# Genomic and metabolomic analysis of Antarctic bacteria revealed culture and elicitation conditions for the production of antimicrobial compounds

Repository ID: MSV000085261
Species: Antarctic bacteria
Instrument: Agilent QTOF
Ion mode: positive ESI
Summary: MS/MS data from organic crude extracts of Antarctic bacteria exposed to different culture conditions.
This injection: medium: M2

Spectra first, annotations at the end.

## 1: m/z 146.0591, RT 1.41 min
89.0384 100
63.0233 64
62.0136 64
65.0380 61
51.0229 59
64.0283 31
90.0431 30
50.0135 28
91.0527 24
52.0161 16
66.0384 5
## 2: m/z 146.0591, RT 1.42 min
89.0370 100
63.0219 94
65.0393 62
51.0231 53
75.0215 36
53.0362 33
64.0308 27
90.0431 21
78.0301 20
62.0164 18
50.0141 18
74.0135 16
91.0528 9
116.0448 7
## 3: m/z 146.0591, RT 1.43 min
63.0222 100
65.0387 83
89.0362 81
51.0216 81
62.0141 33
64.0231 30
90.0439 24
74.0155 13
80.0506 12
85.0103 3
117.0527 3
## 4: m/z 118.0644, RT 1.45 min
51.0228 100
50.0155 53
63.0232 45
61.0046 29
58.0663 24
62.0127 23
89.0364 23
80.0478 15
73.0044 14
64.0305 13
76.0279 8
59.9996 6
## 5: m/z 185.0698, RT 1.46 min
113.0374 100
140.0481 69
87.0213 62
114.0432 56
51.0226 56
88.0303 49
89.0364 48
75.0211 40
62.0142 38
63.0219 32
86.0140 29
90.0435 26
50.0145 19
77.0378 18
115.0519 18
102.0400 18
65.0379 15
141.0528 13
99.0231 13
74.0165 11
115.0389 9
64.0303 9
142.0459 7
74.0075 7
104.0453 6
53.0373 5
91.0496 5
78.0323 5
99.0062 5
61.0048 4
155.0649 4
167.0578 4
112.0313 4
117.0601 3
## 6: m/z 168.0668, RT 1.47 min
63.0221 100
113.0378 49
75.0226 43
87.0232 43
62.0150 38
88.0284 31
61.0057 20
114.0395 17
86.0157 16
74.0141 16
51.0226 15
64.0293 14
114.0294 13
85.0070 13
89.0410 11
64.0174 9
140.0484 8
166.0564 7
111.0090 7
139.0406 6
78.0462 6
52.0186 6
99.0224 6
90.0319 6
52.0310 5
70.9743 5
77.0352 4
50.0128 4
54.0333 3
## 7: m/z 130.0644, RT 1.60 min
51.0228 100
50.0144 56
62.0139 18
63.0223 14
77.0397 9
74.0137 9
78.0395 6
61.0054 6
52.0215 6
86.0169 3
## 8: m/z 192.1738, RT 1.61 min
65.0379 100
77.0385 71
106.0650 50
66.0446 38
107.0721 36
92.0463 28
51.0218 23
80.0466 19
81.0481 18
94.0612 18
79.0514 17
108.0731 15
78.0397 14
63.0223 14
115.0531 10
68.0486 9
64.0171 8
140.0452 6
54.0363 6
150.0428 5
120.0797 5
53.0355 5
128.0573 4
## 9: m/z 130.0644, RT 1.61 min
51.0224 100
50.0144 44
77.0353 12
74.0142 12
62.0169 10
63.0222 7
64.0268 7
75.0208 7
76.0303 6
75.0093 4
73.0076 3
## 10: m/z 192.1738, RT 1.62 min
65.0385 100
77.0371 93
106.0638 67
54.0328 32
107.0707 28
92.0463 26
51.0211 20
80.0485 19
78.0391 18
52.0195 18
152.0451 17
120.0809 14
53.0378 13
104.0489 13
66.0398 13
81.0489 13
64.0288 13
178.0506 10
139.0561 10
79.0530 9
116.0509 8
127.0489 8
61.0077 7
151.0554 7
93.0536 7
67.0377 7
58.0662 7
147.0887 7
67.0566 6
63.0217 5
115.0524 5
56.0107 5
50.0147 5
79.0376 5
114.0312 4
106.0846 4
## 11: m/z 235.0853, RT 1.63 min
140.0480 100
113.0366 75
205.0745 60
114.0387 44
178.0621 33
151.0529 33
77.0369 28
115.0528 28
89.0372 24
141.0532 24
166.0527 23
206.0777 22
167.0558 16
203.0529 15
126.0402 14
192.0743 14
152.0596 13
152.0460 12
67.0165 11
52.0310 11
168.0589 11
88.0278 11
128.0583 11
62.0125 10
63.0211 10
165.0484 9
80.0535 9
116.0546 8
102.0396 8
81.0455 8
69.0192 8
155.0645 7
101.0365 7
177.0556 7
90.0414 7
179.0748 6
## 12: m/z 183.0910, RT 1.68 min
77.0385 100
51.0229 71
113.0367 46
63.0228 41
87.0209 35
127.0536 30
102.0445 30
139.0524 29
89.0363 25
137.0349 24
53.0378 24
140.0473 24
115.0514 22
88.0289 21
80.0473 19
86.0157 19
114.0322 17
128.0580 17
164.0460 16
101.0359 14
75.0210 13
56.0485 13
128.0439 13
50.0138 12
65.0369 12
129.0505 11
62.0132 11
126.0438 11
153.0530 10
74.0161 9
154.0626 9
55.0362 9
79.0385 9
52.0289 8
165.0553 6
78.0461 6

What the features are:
1 (146.0591): Composition C9H8NO+; not identified further. Class: Indoles and derivatives. Estimated probability 1.00.
Peaks: 51.0229 C4H3+ | 63.0233 C5H3+ | 65.0380 C5H5+ | 89.0384 C7H5+ | 91.0527 C7H7+
2 (146.0591): Composition C9H8NO+; not identified further.
Peaks: 51.0231 C4H3+ | 63.0219 C5H3+ | 65.0393 C5H5+ | 89.0370 C7H5+ | 91.0528 C7H7+
3 (146.0591): Composition C9H8NO+; not identified further. Estimated probability 1.00.
Peaks: 51.0216 C4H3+ | 63.0222 C5H3+ | 65.0387 C5H5+ | 80.0506 C5H6N+
4 (118.0644): Composition C8H8N+; not identified further. Estimated probability 0.99.
Peaks: 51.0228 C4H3+ | 63.0232 C5H3+ | 80.0478 C5H6N+
5 (185.0698): Ion C11H9N2O+, likely [M+H]+ of C11H8N2O; structure open. Estimated probability 0.76.
Peaks: 51.0226 C4H3+ | 53.0373 C4H5+ | 63.0219 C5H3+ | 65.0379 C5H5+ | 77.0378 C6H5+ | 78.0323 C5H4N+ | 113.0374 C9H5+ | 140.0481 C10H6N+
6 (168.0668): Unknown.
7 (130.0644): [M+H]+, C9H7N, c1ccc2ncccc2c1, Quinoline [level 2]. (Quinolines and derivatives).
Peaks: 51.0228 C4H3+ | 63.0223 C5H3+ | 77.0397 C6H5+ phenyl
8 (192.1738): Composition C13H22N+; not identified further. Class: Pyridines and derivatives.
Peaks: 51.0218 C4H3+ | 63.0223 C5H3+ | 64.0171 C4H2N+ | 65.0379 C5H5+ | 77.0385 C6H5+ | 106.0650 C7H8N+ | 120.0797 C8H10N+
9 (130.0644): [M+H]+ of Quinoline (C9H7N); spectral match. c12ccccc1nccc2. Compound class: Organoheterocyclic compounds / Quinolines and derivatives.
Peaks: 51.0224 C4H3+ | 63.0222 C5H3+
10 (192.1738): Composition C13H22N+; not identified further. Class: Pyridines and derivatives.
Peaks: 51.0211 C4H3+ | 52.0195 C3H2N+ | 53.0378 C4H5+ | 54.0328 C3H4N+ | 58.0662 C3H8N+ | 63.0217 C5H3+ | 65.0385 C5H5+ | 77.0371 C6H5+ | 79.0530 C6H7+ | 80.0485 C5H6N+ | 106.0638 C7H8N+ | 120.0809 C8H10N+
11 (235.0853): Ion C15H11N2O+, likely [M+H]+ of C15H10N2O; structure open.
Possible structures for C15H10N2O [M+H]+ (probability): 0.17 Cc1cc(=O)c2nccc3c4ccccc4n1c23 | 0.83 other
Peaks: 63.0211 C5H3+ | 67.0165 C4H3O+ | 77.0369 C6H5+ | 81.0455 C4H5N2+ | 89.0372 C7H5+ | 113.0366 C9H5+ | 115.0528 C9H7+ | 140.0480 C10H6N+ | 151.0529 C12H7+ | 205.0745 C14H9N2+
12 (183.0910): Ion C12H11N2+, likely [M+H]+ of C12H10N2; structure open. Estimated probability 0.97.
Possible structures for C12H10N2 [M+H]+ (probability): 0.07 5,10-dihydrophenazine, c1ccc2c(c1)Nc1ccccc1N2 | 0.05 9H-carbazol-3-amine, Nc1ccc2[nH]c3ccccc3c2c1 | 0.88 other
Peaks: 51.0229 C4H3+ | 53.0378 C4H5+ | 56.0485 C3H6N+ | 63.0228 C5H3+ | 65.0369 C5H5+ | 77.0385 C6H5+ | 113.0367 C9H5+ | 127.0536 C10H7+ | 139.0524 C11H7+
